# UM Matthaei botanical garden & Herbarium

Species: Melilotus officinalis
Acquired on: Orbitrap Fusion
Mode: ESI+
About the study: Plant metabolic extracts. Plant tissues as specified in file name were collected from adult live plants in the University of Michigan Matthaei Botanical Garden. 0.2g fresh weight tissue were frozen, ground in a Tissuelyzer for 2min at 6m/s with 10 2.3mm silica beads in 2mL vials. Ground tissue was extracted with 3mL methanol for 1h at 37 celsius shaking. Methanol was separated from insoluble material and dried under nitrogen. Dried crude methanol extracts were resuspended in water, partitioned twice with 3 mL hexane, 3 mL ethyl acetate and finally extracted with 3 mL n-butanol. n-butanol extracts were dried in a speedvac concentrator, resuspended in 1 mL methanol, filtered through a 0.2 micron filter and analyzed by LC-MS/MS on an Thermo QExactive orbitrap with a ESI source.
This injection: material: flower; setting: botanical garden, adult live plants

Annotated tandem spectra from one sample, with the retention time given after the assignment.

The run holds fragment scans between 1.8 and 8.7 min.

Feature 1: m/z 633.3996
95.0861 = 28% <C7H11+>, 107.0861 = 15% <C8H11+>,
109.1017 = 25% <C8H13+>, 121.1015 = 16% <C9H13+>,
133.1014 = 16% <C10H13+>, 135.1170 = 15% <C10H15+>,
141.0184 = 36% <C6H5O4+>, 147.1169 = 18% <C11H15+>,
149.1326 = 21% <C11H17+>, 161.1327 = 25% <C12H17+>,
163.1483 = 18% <C12H19+>, 173.1327 = 16% <C13H17+>,
175.1484 = 26% <C13H19+>, 177.1640 = 28% <C13H21+>,
187.1483 = 33% <C14H19+>, 189.1639 = 39% <C14H21+>,
201.1640 = 32% <C15H21+>, 203.1796 = 29% <C15H23+>,
205.1588 = 21%, 215.1797 = 34% <C16H23+>,
217.1955 = 21% <C16H25+>, 219.1746 = 21% <C15H23O+>,
229.1959 = 19% <C17H25+>, 245.1902 = 14%,
403.3362 = 19%, 421.3471 = 100%,
439.3575 = 82% <C30H47O2+>, 615.3892 = 15% <C36H55O8+ (loss of H2O)>
Annotation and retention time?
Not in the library, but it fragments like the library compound (CC(=O)OCC1(C)C(OC(C)=O)CCC2(C)CC3CCC4=C(CC(=O)C5C4(C)CCC(OC(C)=O)C5(C)C)CC3(C)CC21) offset by +34.0055 = +H2O2. 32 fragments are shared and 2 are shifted. That gives C36H56O9 ([M+H]+). The link is tentative. RT = 5.8 min

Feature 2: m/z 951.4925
119.0105 = 3%, 137.0211 = 2%,
181.0111 = 2%, 301.0894 = 12% <C11H18NaO8+>,
385.1111 = 4% <C15H22NaO10+>, 415.1210 = 7% <C16H24NaO11+>,
459.1116 = 4%, 477.1221 = 74%,
495.1325 = 2%, 497.3632 = 4%,
951.4930 = 100% <C47H76NaO18+ (precursor)>
Identity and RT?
Ion C47H76NaO18+, likely [M+Na]+ of C47H76O18; structure open. RT = 5.8 min.
Chance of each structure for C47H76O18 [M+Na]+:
CC1OC(OC2C(OC3C(OC4CCC5(C)C(CCC6(C)C5CC=C5C7CC(C)(CO)CC(O)C7(C)CCC56C)C4(C)CO)OC(C(=O)O)C(O)C3O)OCC(O)C2O)C(O)C(O)C1O (20%)
CC1OC(OC2C(OC3C(OC4CCC5(C)C(CCC6(C)C5CC=C5C7CC(C)(C)C(O)C(O)C7(C)CCC56C)C4(C)CO)OC(C(=O)O)C(O)C3O)OCC(O)C2O)C(O)C(O)C1O (3%)
none of these (77%)

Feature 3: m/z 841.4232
85.0290 = 9% <C4H5O2+>, 91.0395 = 13% <C3H7O3+>,
97.0290 = 9% <C5H5O2+>, 107.0859 = 12% <C8H11+>,
109.1014 = 10% <C8H13+>, 127.0392 = 10% <C6H7O3+>,
141.0185 = 41% <C6H5O4+>, 145.0497 = 11% <C6H9O4+>,
147.1170 = 8% <C11H15+>, 149.1328 = 8% <C11H17+>,
159.0290 = 13% <C6H7O5+>, 163.0600 = 19% <C6H11O5+>,
171.1166 = 9% <C13H15+>, 175.1482 = 9% <C13H19+>,
187.1484 = 12% <C14H19+>, 201.1631 = 9% <C15H21+>,
205.1592 = 17% <C14H21O+>, 213.1645 = 15% <C16H21+>,
219.1744 = 10% <C15H23O+>, 275.1643 = 9% <C17H23O3+>,
315.1963 = 10% <C20H27O3+>, 409.2735 = 28% <C27H37O3+>,
421.3065 = 8%, 431.2945 = 11% <C30H39O2+>,
437.3055 = 29% <C29H41O3+>, 449.3053 = 100% <C30H41O3+>,
467.3158 = 96% <C30H43O4+>, 485.3259 = 28% <C30H45O5+>
Annotation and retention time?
Ion C42H65O17+, likely [M+H]+ of C42H64O17; structure open. RT = 5.5 min.
Chance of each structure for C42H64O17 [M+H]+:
CC1(C(=O)O)CC(=O)C2(C)CCC3(C)C(=CC(O)C4C5(C)CCC(OC6OC(C(=O)O)C(O)C(O)C6OC6OC(CO)C(O)C(O)C6O)C(C)(CO)C5CCC43C)C2C1 (10%)
none of these (90%)

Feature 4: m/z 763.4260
95.0860 = 7% <C7H11+>, 97.0290 = 10% <C5H5O2+>,
115.0395 = 5% <C5H7O3+>, 139.1117 = 8% <C9H15O+>,
141.0184 = 17% <C6H5O4+>, 147.1170 = 5% <C11H15+>,
149.1326 = 6% <C11H17+>, 161.1327 = 7% <C12H17+>,
175.1484 = 8% <C13H19+>, 177.1637 = 7% <C13H21+>,
187.1482 = 14% <C14H19+>, 189.1644 = 5% <C14H21+>,
193.1589 = 6% <C13H21O+>, 201.1643 = 7% <C15H21+>,
205.1589 = 11% <C14H21O+>, 219.1745 = 15% <C15H23O+>,
231.1742 = 8% <C16H23O+>, 243.1752 = 7% <C17H23O+>,
245.1903 = 8% <C17H25O+>, 259.2058 = 7% <C18H27O+>,
269.1898 = 6% <C19H25O+>, 271.2055 = 6% <C19H27O+>,
285.2222 = 5% <C20H29O+>, 379.3005 = 10% <C27H39O+>,
419.3311 = 47% <C30H43O+>, 437.3419 = 100% <C30H45O2+>,
455.3525 = 10% <C30H47O3+>, 595.3636 = 6% <C36H51O7+>
What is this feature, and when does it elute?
Composition C41H63O13+; not identified further. RT = 6.2 min

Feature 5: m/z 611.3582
95.0858 = 29% <C7H11+>, 109.1015 = 22% <C8H13+>,
121.1014 = 27% <C9H13+>, 135.1168 = 17% <C10H15+>,
145.1017 = 18% <C11H13+>, 147.1170 = 22% <C11H15+>,
149.1329 = 22% <C11H17+>, 159.1169 = 36% <C12H15+>,
161.1326 = 44% <C12H17+>, 163.1484 = 20% <C12H19+>,
173.1331 = 17% <C13H17+>, 175.1483 = 23% <C13H19+>,
185.1329 = 26% <C14H17+>, 187.1483 = 32% <C14H19+>,
189.1638 = 19% <C14H21+>, 193.1222 = 23% <C12H17O2+>,
199.1482 = 24% <C15H19+>, 201.1638 = 23% <C15H21+>,
213.1633 = 22% <C16H21+>, 215.1797 = 34% <C16H23+>,
219.1377 = 16% <C14H19O2+>, 221.1540 = 24% <C14H21O2+>,
299.2013 = 18% <C20H27O2+>, 417.3150 = 27% <C30H41O+>,
435.3263 = 100% <C30H43O2+>, 453.3351 = 19% <C30H45O3+>,
593.3480 = 23% <C36H49O7+ (loss of H2O)>, 611.3614 = 76% <C36H51O8+ (precursor)>
Which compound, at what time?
Composition C36H51O8+; not identified further. This ion alone may not settle the call. RT = 5.7 min

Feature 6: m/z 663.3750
76.9436 = 4%, 82.9121 = 5%,
121.1017 = 7% <C9H13+>, 141.0184 = 12% <C6H5O4+>,
161.1322 = 8% <C12H17+>, 245.1535 = 6% <C16H21O2+>,
333.7299 = 8%, 333.7658 = 10%,
357.2448 = 5%, 380.9286 = 6%,
433.3122 = 6% <C30H41O2+>, 439.3226 = 9% <C29H43O3+>,
451.3217 = 64% <C30H43O3+>, 469.3315 = 100% <C30H45O4+>,
487.3441 = 17% <C30H47O5+>, 508.9799 = 5%
What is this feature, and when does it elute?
Ion C36H55O11+, likely [M+H]+ of C36H54O11; structure open. RT = 5.3 min.
Chance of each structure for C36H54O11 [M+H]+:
CC1(C(=O)O)CCC2(C)CCC3(C)C(=CC(=O)C4C5(C)CCC(OC6OC(C(=O)O)C(O)C(O)C6O)C(C)(CO)C5CCC43C)C2C1 (in silico) (16%)
none of these (84%)

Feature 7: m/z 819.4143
172.9782 = 3%, 239.0526 = 5% <C9H12NaO6+>,
313.0526 = 17% <C11H14NaO9+>, 331.0637 = 100% <C11H16NaO10+>,
349.0758 = 4%, 461.1504 = 3%,
511.3415 = 39%, 648.4814 = 4%,
819.4131 = 100% <C41H64NaO15+ (precursor)>
What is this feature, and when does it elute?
Ion C41H64NaO15+, likely [M+Na]+ of C41H64O15; structure open. RT = 5.7 min

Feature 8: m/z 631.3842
81.0705 = 15% <C6H9+>, 95.0862 = 36% <C7H11+>,
107.0860 = 16% <C8H11+>, 109.1016 = 38% <C8H13+>,
119.0858 = 18% <C9H11+>, 121.1015 = 17% <C9H13+>,
133.1017 = 16% <C10H13+>, 135.1169 = 21% <C10H15+>,
147.1173 = 17% <C11H15+>, 149.1328 = 38% <C11H17+>,
159.0292 = 37%, 159.1169 = 17% <C12H15+>,
161.1329 = 34% <C12H17+>, 173.1326 = 18% <C13H17+>,
175.1482 = 29% <C13H19+>, 177.1642 = 17% <C13H21+>,
187.1482 = 16% <C14H19+>, 189.1640 = 58% <C14H21+>,
201.1640 = 21% <C15H21+>, 203.1797 = 44% <C15H23+>,
215.1787 = 17% <C16H23+>, 221.1538 = 64% <C14H21O2+>,
231.1747 = 21%, 249.1850 = 15% <C16H25O2+>,
397.3107 = 17%, 419.3312 = 17%,
437.3417 = 100% <C30H45O2+>, 455.3519 = 31% <C30H47O3+>
Which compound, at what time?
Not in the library, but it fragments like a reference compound (CC(=O)OCC1(C)C(OC(C)=O)CCC2(C)CC3CCC4C(=CC(=O)C5C(C)(C)C(OC(C)=O)CCC45C)CC3(C)CC21) offset by +31.9898 = +O2. (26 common, 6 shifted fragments) So [M+H]+ of C36H54O9. The scaffold is a hypothesis. RT = 5.9 min

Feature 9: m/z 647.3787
95.0860 = 22% <C7H11+>, 109.1014 = 21% <C8H13+>,
119.0861 = 21% <C9H11+>, 121.1014 = 27% <C9H13+>,
133.1016 = 16% <C10H13+>, 141.0184 = 38% <C6H5O4+>,
147.1171 = 19% <C11H15+>, 149.1326 = 21% <C11H17+>,
159.1170 = 20% <C12H15+>, 161.1324 = 32% <C12H17+>,
173.1329 = 24% <C13H17+>, 175.1481 = 21% <C13H19+>,
177.1642 = 18% <C13H21+>, 187.1482 = 39% <C14H19+>,
189.1636 = 21% <C14H21+>, 193.1234 = 22% <C12H17O2+>,
199.1486 = 18% <C15H19+>, 201.1638 = 25% <C15H21+>,
205.1590 = 21% <C14H21O+>, 213.1640 = 19% <C16H21+>,
215.1803 = 17% <C16H23+>, 221.1538 = 36% <C14H21O2+>,
395.2949 = 17% <C27H39O2+>, 417.3140 = 23% <C30H41O+>,
423.3279 = 22% <C29H43O2+>, 435.3259 = 100% <C30H43O2+>,
453.3369 = 87% <C30H45O3+>, 471.3483 = 24% <C30H47O4+>
Annotation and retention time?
Composition C36H55O10+; not identified further. RT = 5.3 min

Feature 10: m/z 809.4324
85.0291 = 10% <C4H5O2+>, 91.0396 = 8% <C3H7O3+>,
97.0289 = 7% <C5H5O2+>, 127.0392 = 8% <C6H7O3+>,
135.1171 = 7% <C10H15+>, 141.0184 = 31% <C6H5O4+>,
145.0498 = 10% <C6H9O4+>, 159.0288 = 11% <C6H7O5+>,
159.1169 = 7% <C12H15+>, 161.1327 = 10% <C12H17+>,
163.0603 = 21% <C6H11O5+>, 173.1327 = 7% <C13H17+>,
175.1484 = 8% <C13H19+>, 187.1484 = 10% <C14H19+>,
193.1226 = 11% <C12H17O2+>, 201.1638 = 10% <C15H21+>,
205.1590 = 11% <C14H21O+>, 215.1806 = 8% <C16H23+>,
221.1539 = 23% <C14H21O2+>, 247.1696 = 7% <C16H23O2+>,
285.1851 = 7% <C19H25O2+>, 299.2011 = 15% <C20H27O2+>,
395.2947 = 17% <C27H39O2+>, 417.3156 = 12% <C30H41O+>,
423.3265 = 13% <C29H43O2+>, 435.3263 = 67% <C30H43O2+>,
453.3367 = 100% <C30H45O3+>, 611.3591 = 8% <C36H51O8+>
Identity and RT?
Composition C42H65O15+; not identified further. RT = 5.3 min

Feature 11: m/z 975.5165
71.0499 = 10% <C4H7O+>, 85.0291 = 29% <C4H5O2+>,
95.0861 = 10% <C7H11+>, 109.1017 = 11% <C8H13+>,
129.0549 = 18% <C6H9O3+>, 141.0184 = 18% <C6H5O4+>,
147.0654 = 11% <C6H11O4+>, 147.1171 = 10% <C11H15+>,
149.1327 = 11% <C11H17+>, 161.1327 = 12% <C12H17+>,
163.0602 = 10% <C6H11O5+>, 163.1484 = 8% <C12H19+>,
175.1484 = 11% <C13H19+>, 177.1640 = 14% <C13H21+>,
187.1484 = 12% <C14H19+>, 189.1640 = 13% <C14H21+>,
201.1640 = 15% <C15H21+>, 203.1797 = 13% <C15H23+>,
205.1588 = 13% <C14H21O+>, 215.1797 = 14% <C16H23+>,
217.1951 = 11% <C16H25+>, 219.1744 = 12% <C15H23O+>,
233.1902 = 11% <C16H25O+>, 381.3159 = 15% <C27H41O+>,
403.3364 = 12% <C30H43+>, 421.3469 = 85% <C30H45O+>,
439.3576 = 100% <C30H47O2+>, 597.3798 = 11% <C36H53O7+>
What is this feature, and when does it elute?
Ion C48H79O20+, likely [M+H]+ of C48H78O20; structure open. RT = 6.0 min

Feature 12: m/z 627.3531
95.0862 = 18% <C7H11+>, 109.1017 = 19% <C8H13+>,
119.0859 = 12% <C9H11+>, 121.1017 = 15% <C9H13+>,
133.1014 = 21% <C10H13+>, 135.1169 = 16% <C10H15+>,
147.1171 = 20% <C11H15+>, 149.1325 = 35% <C11H17+>,
159.1170 = 17% <C12H15+>, 161.1329 = 22% <C12H17+>,
173.1331 = 17% <C13H17+>, 175.1483 = 20% <C13H19+>,
187.1487 = 17% <C14H19+>, 189.1639 = 91% <C14H21+>,
199.1488 = 20% <C15H19+>, 201.1639 = 31% <C15H21+>,
203.1438 = 20% <C14H19O+>, 203.1801 = 19% <C15H23+>,
215.1799 = 21% <C16H23+>, 217.1590 = 18% <C15H21O+>,
245.1547 = 19% <C16H21O2+>, 263.1642 = 12% <C16H23O3+>,
275.1643 = 21% <C17H23O3+>, 365.1966 = 27% <C20H29O6+>,
433.3120 = 25% <C30H41O2+>, 451.3203 = 100% <C30H43O3+>,
609.3420 = 17% <C36H49O8+ (loss of H2O)>, 627.3514 = 15% <C36H51O9+ (precursor)>
Which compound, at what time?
Composition C36H51O9+; not identified further. RT = 6.0 min

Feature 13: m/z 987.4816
71.0500 = 12% <C4H7O+>, 85.0291 = 36% <C4H5O2+>,
129.0549 = 20% <C6H9O3+>, 141.0184 = 19% <C6H5O4+>,
147.0654 = 8% <C6H11O4+>, 147.1171 = 8% <C11H15+>,
159.1171 = 8% <C12H15+>, 161.1325 = 9% <C12H17+>,
163.0602 = 9% <C6H11O5+>, 173.1328 = 7% <C13H17+>,
175.1485 = 10% <C13H19+>, 187.1484 = 14% <C14H19+>,
199.1480 = 9% <C15H19+>, 201.1636 = 9% <C15H21+>,
203.1436 = 9% <C14H19O+>, 205.1595 = 17% <C14H21O+>,
213.1640 = 12% <C16H21+>, 261.1484 = 8% <C16H21O3+>,
275.1641 = 11% <C17H23O3+>, 315.1965 = 11% <C20H27O3+>,
409.2737 = 29% <C27H37O3+>, 421.3138 = 12%,
431.2948 = 14% <C30H39O2+>, 437.3056 = 30% <C29H41O3+>,
449.3057 = 96% <C30H41O3+>, 467.3162 = 100% <C30H43O4+>,
485.3259 = 24% <C30H45O5+>, 625.3378 = 10% <C36H49O9+>
Identity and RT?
Ion C48H75O21+, likely [M+H]+ of C48H74O21; structure open. RT = 5.4 min

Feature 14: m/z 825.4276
141.0183 = 3%, 253.1950 = 3%,
433.3116 = 2%, 439.3213 = 2%,
451.3214 = 27% <C30H43O3+>, 469.3318 = 100% <C30H45O4+>,
487.3426 = 33% <C30H47O5+>, 627.3541 = 8% <C36H51O9+>,
645.3587 = 4%, 825.4259 = 2% <C42H65O16+ (precursor)>
Identity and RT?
Ion C42H65O16+, likely [M+H]+ of C42H64O16; structure open. RT = 5.4 min

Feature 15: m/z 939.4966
71.0499 = 7% <C4H7O+>, 85.0291 = 28% <C4H5O2+>,
111.0444 = 8% <C6H7O2+>, 111.0808 = 4%,
129.0550 = 21% <C6H9O3+>, 141.0182 = 14% <C6H5O4+>,
145.0492 = 5% <C6H9O4+>, 147.0652 = 11% <C6H11O4+>,
149.1328 = 4% <C11H17+>, 159.0293 = 7% <C6H7O5+>,
161.1330 = 7% <C12H17+>, 163.0599 = 10% <C6H11O5+>,
173.1324 = 4% <C13H17+>, 175.1480 = 6% <C13H19+>,
187.1486 = 9% <C14H19+>, 193.1595 = 4% <C13H21O+>,
205.1588 = 8% <C14H21O+>, 219.1745 = 6% <C15H23O+>,
231.1747 = 5% <C16H23O+>, 243.1754 = 9% <C17H23O+>,
245.1901 = 5% <C17H25O+>, 269.1902 = 5% <C19H25O+>,
305.0871 = 4% <C12H17O9+>, 325.2531 = 8% <C23H33O+>,
379.2996 = 8% <C27H39O+>, 419.3311 = 46% <C30H43O+>,
437.3419 = 100% <C30H45O2+>, 595.3665 = 11%
What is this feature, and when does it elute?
Composition C48H75O18+; not identified further. RT = 6.1 min

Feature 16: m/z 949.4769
119.0106 = 3%, 137.0212 = 4% <C5H6NaO3+>,
301.0898 = 13% <C11H18NaO8+>, 333.8524 = 2%,
385.1119 = 3%, 397.1093 = 3%,
415.1190 = 8% <C25H19O6+>, 459.1086 = 6% <C26H19O8+>,
477.1220 = 80%, 495.3455 = 3%,
949.4769 = 100% <C47H74NaO18+ (precursor)>
Annotation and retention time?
Ion C47H74NaO18+, likely [M+Na]+ of C47H74O18; structure open. RT = 5.9 min

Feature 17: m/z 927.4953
71.0498 = 9% <C4H7O+>, 83.0497 = 14% <C5H7O+>,
85.0290 = 33% <C4H5O2+>, 97.0290 = 25% <C5H5O2+>,
109.1016 = 11% <C8H13+>, 111.0444 = 34% <C6H7O2+>,
115.0395 = 13% <C5H7O3+>, 129.0547 = 27% <C6H9O3+>,
141.0184 = 32% <C6H5O4+>, 147.0658 = 12% <C6H11O4+>,
149.1323 = 11% <C11H17+>, 159.0290 = 12% <C6H7O5+>,
161.1327 = 9% <C12H17+>, 177.1640 = 9% <C13H21+>,
189.1638 = 9% <C14H21+>, 203.1796 = 14% <C15H23+>,
207.1744 = 8% <C14H23O+>, 221.1539 = 46% <C14H21O2+>,
225.0762 = 15% <C11H13O5+>, 231.1745 = 9% <C16H23O+>,
261.1859 = 9% <C17H25O2+>, 279.1071 = 9% <C11H19O8+>,
305.0862 = 16% <C12H17O9+>, 397.3093 = 18% <C27H41O2+>,
419.3305 = 18% <C30H43O+>, 425.3414 = 25% <C29H45O2+>,
437.3418 = 100% <C30H45O2+>, 455.3526 = 82% <C30H47O3+>
What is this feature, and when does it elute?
Composition C47H75O18+; not identified further. RT = 5.9 min
